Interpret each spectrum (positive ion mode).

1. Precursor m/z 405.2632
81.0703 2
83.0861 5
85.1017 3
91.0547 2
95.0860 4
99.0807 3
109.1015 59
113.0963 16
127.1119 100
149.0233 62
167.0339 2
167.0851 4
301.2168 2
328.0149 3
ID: Likely formula C24H36O5 ([M+H]+, ion C24H37O5+). Class: Benzene and substituted derivatives. (p = 0.97). RT = 657 s.
Peaks: 83.0861 = C6H11+ | 95.0860 = C7H11+ | 109.1015 = C8H13+ | 113.0963 = C7H13O+ | 127.1119 = C8H15O+ | 149.0233 = C8H5O3+

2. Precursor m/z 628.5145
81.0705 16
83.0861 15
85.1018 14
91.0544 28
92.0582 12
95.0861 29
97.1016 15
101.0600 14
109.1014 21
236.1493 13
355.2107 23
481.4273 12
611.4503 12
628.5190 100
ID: [M+H]+ of DGTS 26:0, C36H69NO7 (rule-based lipid annotation). RT = 660 s.
Peaks: 81.0705 = C6H9+ | 83.0861 = C6H11+ | 85.1018 = C6H13+ | 91.0544 = C7H7+ | 95.0861 = C7H11+ | 97.1016 = C7H13+ | 101.0600 = C5H9O2+ | 109.1014 = C8H13+ | 236.1493 = C10H22NO5+ | 481.4273 = C30H57O4+ (loss of C6H13NO3) | 628.5190 = C36H70NO7+ precursor

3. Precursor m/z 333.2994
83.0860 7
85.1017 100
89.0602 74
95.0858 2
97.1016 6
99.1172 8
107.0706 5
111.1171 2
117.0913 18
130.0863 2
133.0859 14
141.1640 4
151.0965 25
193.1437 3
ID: The ion is C19H41O4+. Class: Organooxygen compounds. (p = 0.99). RT = 663 s.
Peaks: 83.0860 = C6H11+ | 85.1017 = C6H13+ | 97.1016 = C7H13+ | 99.1172 = C7H15+ | 107.0706 = C4H11O3+ | 117.0913 = C6H13O2+ | 151.0965 = C6H15O4+ (loss of C13H26)

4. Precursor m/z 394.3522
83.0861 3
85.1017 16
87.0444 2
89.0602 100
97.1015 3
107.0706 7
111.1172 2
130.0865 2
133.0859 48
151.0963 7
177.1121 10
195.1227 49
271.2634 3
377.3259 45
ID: Likely formula C21H44O5 ([M+NH4]+, ion C21H48NO5+). Class: Organooxygen compounds. (p = 0.94). RT = 663 s.
Peaks: 85.1017 = C6H13+ | 107.0706 = C4H11O3+ | 151.0963 = C6H15O4+ | 195.1227 = C8H19O5+ (loss of C13H29N) | 377.3259 = C21H45O5+ (loss of NH3)
Chance of each structure for C21H44O5 [M+NH4]+: 2-[2-[2-(2-tridecoxyethoxy)ethoxy]ethoxy]ethanol, CCCCCCCCCCCCCOCCOCCOCCOCCO 0.13 | 2-[2-[2-(2-tridecan-7-yloxyethoxy)ethoxy]ethoxy]ethanol, CCCCCCC(CCCCCC)OCCOCCOCCOCCO 0.06 | CCCCCCCCCCCC(C)OCCOCCOCCOCCO (in silico) 0.04 | not listed 0.77

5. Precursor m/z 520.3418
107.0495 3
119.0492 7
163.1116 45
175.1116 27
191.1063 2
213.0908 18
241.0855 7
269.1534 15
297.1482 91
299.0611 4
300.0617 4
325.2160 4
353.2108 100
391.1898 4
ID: Likely formula C33H42O4 ([M+NH4]+, ion C33H46NO4+). (p = 0.95). RT = 666 s.
Peaks: 119.0492 = C8H7O+ | 163.1116 = C11H15O+ | 175.1116 = C12H15O+ | 213.0908 = C14H13O2+ | 241.0855 = C15H13O3+ | 269.1534 = C18H21O2+ | 297.1482 = C19H21O3+ | 325.2160 = C22H29O2+ (loss of C11H17NO2) | 353.2108 = C23H29O3+ (loss of C10H17NO)

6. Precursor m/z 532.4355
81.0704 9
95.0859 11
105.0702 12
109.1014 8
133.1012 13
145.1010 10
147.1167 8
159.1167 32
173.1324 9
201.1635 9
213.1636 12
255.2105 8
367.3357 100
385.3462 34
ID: The ion is C33H58NO4+. Class: Steroids and steroid derivatives. (p = 0.97). RT = 679 s.
Peaks: 81.0704 = C6H9+ | 95.0859 = C7H11+ | 105.0702 = C8H9+ | 109.1014 = C8H13+ | 133.1012 = C10H13+ | 145.1010 = C11H13+ | 147.1167 = C11H15+ | 159.1167 = C12H15+ | 173.1324 = C13H17+ | 201.1635 = C15H21+ | 213.1636 = C16H21+ | 255.2105 = C19H27+ | 367.3357 = C27H43+ (loss of C6H15NO4) | 385.3462 = C27H45O+ (loss of C6H13NO3)

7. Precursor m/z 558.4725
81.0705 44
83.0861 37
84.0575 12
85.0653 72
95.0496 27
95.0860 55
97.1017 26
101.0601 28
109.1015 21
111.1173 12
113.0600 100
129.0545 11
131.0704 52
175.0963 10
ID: Likely formula C32H60O6 ([M+NH4]+, ion C32H64NO6+). (p = 0.75). RT = 703 s.
Peaks: 81.0705 = C6H9+ | 83.0861 = C6H11+ | 85.0653 = C5H9O+ | 95.0496 = C6H7O+ | 95.0860 = C7H11+ | 97.1017 = C7H13+ | 101.0601 = C5H9O2+ | 109.1015 = C8H13+ | 111.1173 = C8H15+ | 113.0600 = C6H9O2+ | 129.0545 = C6H9O3+ | 131.0704 = C6H11O3+ | 175.0963 = C8H15O4+

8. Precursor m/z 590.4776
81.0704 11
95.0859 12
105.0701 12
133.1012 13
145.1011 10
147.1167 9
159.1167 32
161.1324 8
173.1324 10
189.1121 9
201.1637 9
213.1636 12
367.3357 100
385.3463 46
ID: Ion C36H64NO5+; neutral C36H60O5, RDBE 7; structure open. RT = 708 s.
Peaks: 81.0704 = C6H9+ | 95.0859 = C7H11+ | 105.0701 = C8H9+ | 133.1012 = C10H13+ | 145.1011 = C11H13+ | 147.1167 = C11H15+ | 159.1167 = C12H15+ | 161.1324 = C12H17+ | 173.1324 = C13H17+ | 189.1121 = C9H17O4+ | 201.1637 = C15H21+ | 213.1636 = C16H21+ | 367.3357 = C27H43+ | 385.3463 = C27H45O+

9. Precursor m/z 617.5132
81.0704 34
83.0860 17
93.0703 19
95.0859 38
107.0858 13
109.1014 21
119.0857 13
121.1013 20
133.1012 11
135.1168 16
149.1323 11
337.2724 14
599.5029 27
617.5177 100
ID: Best ion formula, uncertain: C39H69O5+. (p = 0.70). RT = 710 s.
Peaks: 81.0704 = C6H9+ | 83.0860 = C6H11+ | 93.0703 = C7H9+ | 95.0859 = C7H11+ | 107.0858 = C8H11+ | 109.1014 = C8H13+ | 119.0857 = C9H11+ | 121.1013 = C9H13+ | 133.1012 = C10H13+ | 135.1168 = C10H15+ | 149.1323 = C11H17+ | 599.5029 = C39H67O4+ (loss of H2O) | 617.5177 = C39H69O5+ precursor

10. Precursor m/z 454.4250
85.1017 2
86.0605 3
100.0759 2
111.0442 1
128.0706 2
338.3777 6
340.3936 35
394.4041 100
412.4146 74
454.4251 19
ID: Likely formula C28H55NO3 ([M+H]+, ion C28H56NO3+). (p = 0.89). RT = 747 s.
Peaks: 340.3936 = C23H50N+ (loss of C5H6O3) | 394.4041 = C26H52NO+ (loss of C2H4O2) | 412.4146 = C26H54NO2+ (loss of C2H2O) | 454.4251 = C28H56NO3+ precursor

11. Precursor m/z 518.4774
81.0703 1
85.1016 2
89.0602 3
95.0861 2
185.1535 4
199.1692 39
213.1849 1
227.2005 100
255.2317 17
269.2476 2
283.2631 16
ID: Likely formula C30H60O5 ([M+NH4]+, ion C30H64NO5+). Class: Fatty Acyls. (p = 0.97). RT = 753 s.
Peaks: 199.1692 = C12H23O2+ | 227.2005 = C14H27O2+ | 255.2317 = C16H31O2+ | 283.2631 = C18H35O2+
Chance of each structure for C30H60O5 [M+NH4]+: 2-[2-(2-dodecoxyethoxy)ethoxy]ethyl dodecanoate, CCCCCCCCCCCCOCCOCCOCCOC(=O)CCCCCCCCCCC 0.45 | 2-[2-(2-tetradecoxyethoxy)ethoxy]ethyl decanoate, CCCCCCCCCCCCCCOCCOCCOCCOC(=O)CCCCCCCCC 0.06 | CCCCCCCCCCCCCCCCCCCCCCCC(=O)OCCOCCOCCO (in silico) 0.05 | not listed 0.44

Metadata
Acquired on: Q Exactive
Preparation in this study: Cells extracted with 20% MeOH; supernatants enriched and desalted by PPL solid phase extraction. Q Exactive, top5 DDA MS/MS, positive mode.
Study design: Non-targeted metabolomics of cell extracts from several Pseudo-nitzschia diatom species, compared with standards of domoic acid related compounds. The design compares species, with one extract per species.
Method: Q Exactive, positive mode, top5 DDA
Material: standard N-geranyl-L-glutamic acid
Run type: standard
Study: Pseudonitzschia Cell Extracts 191228
Repository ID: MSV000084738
